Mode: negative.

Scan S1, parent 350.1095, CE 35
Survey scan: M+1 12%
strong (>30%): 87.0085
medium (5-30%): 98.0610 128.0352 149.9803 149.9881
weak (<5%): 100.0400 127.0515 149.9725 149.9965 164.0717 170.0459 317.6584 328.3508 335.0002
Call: Ion C13H20NO10-, likely [M-H]- of C13H21NO10; structure open. Likely class: Organooxygen compounds. tR 349 s.
Assigned peaks: 170.0459 = C7H8NO4- | 164.0717 = C9H10NO2- | 128.0352 = C5H6NO3- | 98.0610 = C5H8NO- | 87.0085 = C3H3O3-
Ranked candidates for C13H21NO10 [M-H]-: N-Acetyl-9-O-acetylneuraminic acid, CC(=O)NC1C(O)CC(O)(C(=O)O)OC1C(O)C(O)COC(C)=O (0.49) | 7-O-Acetyl-N-acetylneuraminic acid, CC(=O)NC1C(O)CC(O)(C(=O)O)OC1C(OC(C)=O)C(O)CO (0.14) | CC(=O)NC1C(O)CC(O)(C(=O)O)OC1C(O)C(CO)OC(C)=O (0.05) | CC(=O)NC1C(OC(C)=O)CC(O)(C(=O)O)OC1C(O)C(O)CO (0.04) | something else (0.28)

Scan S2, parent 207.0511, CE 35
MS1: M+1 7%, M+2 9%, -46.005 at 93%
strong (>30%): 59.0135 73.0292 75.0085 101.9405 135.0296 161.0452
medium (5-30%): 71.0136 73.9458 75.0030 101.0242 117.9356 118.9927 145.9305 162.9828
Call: Composition C7H11O7-; not identified further. tR 350 s.
Assigned peaks: 161.0452 = C6H9O5- | 135.0296 = C4H7O5- | 101.0242 = C4H5O3- | 75.0085 = C2H3O3- | 73.0292 = C3H5O2- | 71.0136 = C3H3O2- | 59.0135 = C2H3O2-

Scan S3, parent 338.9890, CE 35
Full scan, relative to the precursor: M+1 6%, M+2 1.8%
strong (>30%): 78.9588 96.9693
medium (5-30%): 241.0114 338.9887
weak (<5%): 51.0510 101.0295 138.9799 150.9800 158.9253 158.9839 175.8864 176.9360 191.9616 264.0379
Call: Ion C6H13O12P2-, likely [M-H]- of C6H14O12P2; structure open. Likely class: Organooxygen compounds. tR 344 s.
Assigned peaks: 338.9887 = C6H13O12P2- precursor | 241.0114 = C6H10O8P- | 96.9693 = H2O4P- | 78.9588 = O3P-
Ranked candidates for C6H14O12P2 [M-H]-: Fosfructose, O=P(O)(O)OCC1OC(O)(COP(=O)(O)O)C(O)C1O (0.30) | 1,6-di-O-phosphono-fructose, O=C(COP(=O)(O)O)C(O)C(O)C(O)COP(=O)(O)O (0.14) | Fructose 2,6-bisphosphate, O=P(O)(O)OCC1OC(CO)(OP(=O)(O)O)C(O)C1O (0.13) | something else (0.43)

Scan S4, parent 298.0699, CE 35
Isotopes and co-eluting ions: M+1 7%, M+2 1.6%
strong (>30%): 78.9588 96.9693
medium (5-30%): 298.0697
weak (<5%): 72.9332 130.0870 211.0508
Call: Composition C9H17NO8P-; not identified further. Likely class: Carboxylic acids and derivatives. tR 343 s.
Assigned peaks: 298.0697 = C9H17NO8P- precursor | 130.0870 = C6H12NO2- | 96.9693 = H2O4P- | 78.9588 = O3P-

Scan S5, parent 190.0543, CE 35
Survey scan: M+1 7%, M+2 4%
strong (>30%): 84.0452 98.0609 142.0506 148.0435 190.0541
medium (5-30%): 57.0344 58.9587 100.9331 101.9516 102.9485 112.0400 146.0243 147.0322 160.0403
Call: Putatively N-acetyl-dl-methionine (C7H13NO3S, [M-H]-): CSCCC(N=C(C)O)C(=O)O. Class: Organic acids and derivatives / Carboxylic acids and derivatives. tR 344 s.
Assigned peaks: 190.0541 = C7H12NO3S- precursor | 148.0435 = C5H10NO2S- | 142.0506 = C6H8NO3- | 112.0400 = C5H6NO2- | 98.0609 = C5H8NO- | 84.0452 = C4H6NO-

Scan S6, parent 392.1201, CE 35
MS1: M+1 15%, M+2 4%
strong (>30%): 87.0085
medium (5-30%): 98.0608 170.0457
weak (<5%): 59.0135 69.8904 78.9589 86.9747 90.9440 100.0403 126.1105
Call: Ion C15H22NO11-, likely [M-H]- of C15H23NO11; structure open. Likely class: Organooxygen compounds. tR 348 s.
Assigned peaks: 170.0457 = C7H8NO4- | 98.0608 = C5H8NO- | 87.0085 = C3H3O3-
Ranked candidates for C15H23NO11 [M-H]-: CC(=O)NC1C(O)CC(O)(C(=O)O)OC1C(O)C(COC(C)=O)OC(C)=O (0.18) | CC(=O)NC1C(O)CC(O)(C(=O)O)OC1C(OC(C)=O)C(O)COC(C)=O (0.12) | CC(=O)NC(C(O)CC(=O)C(=O)O)C(O)C(OC(C)=O)C(O)COC(C)=O (0.03) | something else (0.67)

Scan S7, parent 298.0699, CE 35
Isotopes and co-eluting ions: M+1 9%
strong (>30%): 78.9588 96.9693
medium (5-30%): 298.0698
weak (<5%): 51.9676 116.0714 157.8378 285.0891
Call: Composition C9H17NO8P-; not identified further. tR 349 s.
Assigned peaks: 298.0698 = C9H17NO8P- precursor | 96.9693 = H2O4P- | 78.9588 = O3P-

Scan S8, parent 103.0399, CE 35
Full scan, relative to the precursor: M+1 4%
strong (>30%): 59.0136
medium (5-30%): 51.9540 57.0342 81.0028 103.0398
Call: Composition C4H7O3-; not identified further. tR 346 s.
Assigned peaks: 103.0398 = C4H7O3- precursor | 59.0136 = C2H3O2- | 57.0342 = C3H5O-

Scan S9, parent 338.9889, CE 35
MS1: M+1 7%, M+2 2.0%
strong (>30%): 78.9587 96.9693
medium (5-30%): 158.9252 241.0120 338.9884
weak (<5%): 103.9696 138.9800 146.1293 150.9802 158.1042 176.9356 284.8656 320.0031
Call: Ion C6H13O12P2-, likely [M-H]- of C6H14O12P2; structure open. Likely class: Organooxygen compounds. tR 350 s.
Assigned peaks: 338.9884 = C6H13O12P2- precursor | 241.0120 = C6H10O8P- | 96.9693 = H2O4P- | 78.9587 = O3P-
Ranked candidates for C6H14O12P2 [M-H]-: Fosfructose, O=P(O)(O)OCC1OC(O)(COP(=O)(O)O)C(O)C1O (0.30) | 1,6-di-O-phosphono-fructose, O=C(COP(=O)(O)O)C(O)C(O)C(O)COP(=O)(O)O (0.14) | Fructose 2,6-bisphosphate, O=P(O)(O)OCC1OC(CO)(OP(=O)(O)O)C(O)C1O (0.13) | something else (0.43)

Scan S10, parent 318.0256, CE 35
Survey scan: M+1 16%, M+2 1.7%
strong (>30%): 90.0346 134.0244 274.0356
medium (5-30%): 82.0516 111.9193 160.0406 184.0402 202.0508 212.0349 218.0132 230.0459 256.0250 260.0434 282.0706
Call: Ion C14H8NO8-, likely [M-H]- of C14H9NO8; structure open. tR 352 s.
Assigned peaks: 274.0356 = C13H8NO6- | 230.0459 = C12H8NO4- | 202.0508 = C11H8NO3- | 184.0402 = C11H6NO2- | 134.0244 = C7H4NO2- | 90.0346 = C6H4N-

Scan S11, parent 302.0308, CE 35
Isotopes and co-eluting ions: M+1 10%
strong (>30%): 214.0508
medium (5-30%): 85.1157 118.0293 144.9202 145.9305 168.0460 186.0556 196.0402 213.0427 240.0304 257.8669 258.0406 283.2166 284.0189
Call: Ion C14H8NO7-, likely [M-H]- of C14H9NO7; structure open. tR 352 s.
Assigned peaks: 258.0406 = C13H8NO5- | 214.0508 = C12H8NO3- | 213.0427 = C12H7NO3-• | 186.0556 = C11H8NO2- | 168.0460 = C11H6NO- | 118.0293 = C7H4NO-

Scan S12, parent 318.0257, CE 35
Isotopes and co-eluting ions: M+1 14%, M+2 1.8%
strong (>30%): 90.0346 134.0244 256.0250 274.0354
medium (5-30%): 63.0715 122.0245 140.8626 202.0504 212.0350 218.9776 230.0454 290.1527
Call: Ion C14H8NO8-, likely [M-H]- of C14H9NO8; structure open. tR 347 s.
Assigned peaks: 274.0354 = C13H8NO6- | 230.0454 = C12H8NO4- | 202.0504 = C11H8NO3- | 134.0244 = C7H4NO2- | 122.0245 = C6H4NO2- | 90.0346 = C6H4N-

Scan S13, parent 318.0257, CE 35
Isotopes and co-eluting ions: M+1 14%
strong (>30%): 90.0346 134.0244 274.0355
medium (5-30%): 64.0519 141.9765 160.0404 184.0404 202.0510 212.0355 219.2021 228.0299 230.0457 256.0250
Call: Ion C14H8NO8-, likely [M-H]- of C14H9NO8; structure open. tR 342 s.
Assigned peaks: 274.0355 = C13H8NO6- | 230.0457 = C12H8NO4- | 202.0510 = C11H8NO3- | 184.0404 = C11H6NO2- | 134.0244 = C7H4NO2- | 90.0346 = C6H4N-

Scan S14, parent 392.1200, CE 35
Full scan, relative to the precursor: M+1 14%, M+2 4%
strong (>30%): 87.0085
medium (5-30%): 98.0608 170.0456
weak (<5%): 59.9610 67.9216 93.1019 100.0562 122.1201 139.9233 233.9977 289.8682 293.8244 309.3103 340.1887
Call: Ion C15H22NO11-, likely [M-H]- of C15H23NO11; structure open. Likely class: Organooxygen compounds. tR 343 s.
Assigned peaks: 170.0456 = C7H8NO4- | 98.0608 = C5H8NO- | 87.0085 = C3H3O3-
Ranked candidates for C15H23NO11 [M-H]-: CC(=O)NC1C(O)CC(O)(C(=O)O)OC1C(O)C(COC(C)=O)OC(C)=O (0.18) | CC(=O)NC1C(O)CC(O)(C(=O)O)OC1C(OC(C)=O)C(O)COC(C)=O (0.12) | CC(=O)NC(C(O)CC(=O)C(=O)O)C(O)C(OC(C)=O)C(O)COC(C)=O (0.03) | something else (0.67)

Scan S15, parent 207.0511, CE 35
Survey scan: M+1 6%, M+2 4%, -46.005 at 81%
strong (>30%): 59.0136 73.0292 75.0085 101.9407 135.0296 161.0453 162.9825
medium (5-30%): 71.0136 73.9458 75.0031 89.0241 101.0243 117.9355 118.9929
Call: Composition C7H11O7-; not identified further. tR 345 s.
Assigned peaks: 161.0453 = C6H9O5- | 135.0296 = C4H7O5- | 101.0243 = C4H5O3- | 89.0241 = C3H5O3- | 75.0085 = C2H3O3- | 73.0292 = C3H5O2- | 71.0136 = C3H3O2- | 59.0136 = C2H3O2-

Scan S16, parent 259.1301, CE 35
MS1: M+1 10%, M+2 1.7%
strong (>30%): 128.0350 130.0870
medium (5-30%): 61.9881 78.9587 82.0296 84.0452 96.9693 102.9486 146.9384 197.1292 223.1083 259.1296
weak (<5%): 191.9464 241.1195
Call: Composition C11H19N2O5-; not identified further. Likely class: Carboxylic acids and derivatives. tR 346 s.
Assigned peaks: 259.1296 = C11H19N2O5- precursor | 241.1195 = C11H17N2O4- | 223.1083 = C11H15N2O3- | 197.1292 = C10H17N2O2- | 130.0870 = C6H12NO2- | 128.0350 = C5H6NO3- | 84.0452 = C4H6NO- | 82.0296 = C4H4NO-

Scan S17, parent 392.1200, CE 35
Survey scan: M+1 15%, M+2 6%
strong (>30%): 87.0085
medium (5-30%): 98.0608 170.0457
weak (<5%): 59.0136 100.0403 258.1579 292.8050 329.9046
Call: Ion C15H22NO11-, likely [M-H]- of C15H23NO11; structure open. Likely class: Organooxygen compounds. tR 354 s.
Assigned peaks: 170.0457 = C7H8NO4- | 98.0608 = C5H8NO- | 87.0085 = C3H3O3-
Ranked candidates for C15H23NO11 [M-H]-: CC(=O)NC1C(O)CC(O)(C(=O)O)OC1C(O)C(COC(C)=O)OC(C)=O (0.18) | CC(=O)NC1C(O)CC(O)(C(=O)O)OC1C(OC(C)=O)C(O)COC(C)=O (0.12) | CC(=O)NC(C(O)CC(=O)C(=O)O)C(O)C(OC(C)=O)C(O)COC(C)=O (0.03) | something else (0.67)

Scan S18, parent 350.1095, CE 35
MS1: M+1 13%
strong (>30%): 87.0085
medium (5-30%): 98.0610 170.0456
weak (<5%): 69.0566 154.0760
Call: Ion C13H20NO10-, likely [M-H]- of C13H21NO10; structure open. Likely class: Organooxygen compounds. tR 341 s.
Assigned peaks: 170.0456 = C7H8NO4- | 98.0610 = C5H8NO- | 87.0085 = C3H3O3-
Ranked candidates for C13H21NO10 [M-H]-: N-Acetyl-9-O-acetylneuraminic acid, CC(=O)NC1C(O)CC(O)(C(=O)O)OC1C(O)C(O)COC(C)=O (0.47) | 7-O-Acetyl-N-acetylneuraminic acid, CC(=O)NC1C(O)CC(O)(C(=O)O)OC1C(OC(C)=O)C(O)CO (0.10) | CC(=O)NC(C(O)CC(=O)C(=O)O)C(O)C(O)C(O)COC(C)=O (0.05) | CC(=O)NC1C(O)CC(O)(C(=O)O)OC1C(O)C(CO)OC(C)=O (0.04) | CC(=O)NC1C(OC(C)=O)CC(O)(C(=O)O)OC1C(O)C(O)CO (0.03) | something else (0.31)

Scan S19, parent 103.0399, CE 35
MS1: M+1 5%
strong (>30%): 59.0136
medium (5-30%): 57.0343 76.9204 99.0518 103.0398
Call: Composition C4H7O3-; not identified further. tR 351 s.
Assigned peaks: 103.0398 = C4H7O3- precursor | 59.0136 = C2H3O2- | 57.0343 = C3H5O-

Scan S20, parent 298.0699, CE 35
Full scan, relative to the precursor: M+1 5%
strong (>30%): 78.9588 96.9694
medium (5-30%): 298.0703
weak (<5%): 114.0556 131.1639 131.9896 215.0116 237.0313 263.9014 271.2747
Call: Composition C9H17NO8P-; not identified further. Likely class: Carboxylic acids and derivatives. tR 354 s.
Assigned peaks: 298.0703 = C9H17NO8P- precursor | 114.0556 = C5H8NO2- | 96.9694 = H2O4P- | 78.9588 = O3P-

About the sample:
Source: Homo sapiens
MS platform: Thermo Fusion Tribrid Orbitrap
Material: colon biopsy
Clinical group: ulcerative colitis
Treatment: before FMT-AID
This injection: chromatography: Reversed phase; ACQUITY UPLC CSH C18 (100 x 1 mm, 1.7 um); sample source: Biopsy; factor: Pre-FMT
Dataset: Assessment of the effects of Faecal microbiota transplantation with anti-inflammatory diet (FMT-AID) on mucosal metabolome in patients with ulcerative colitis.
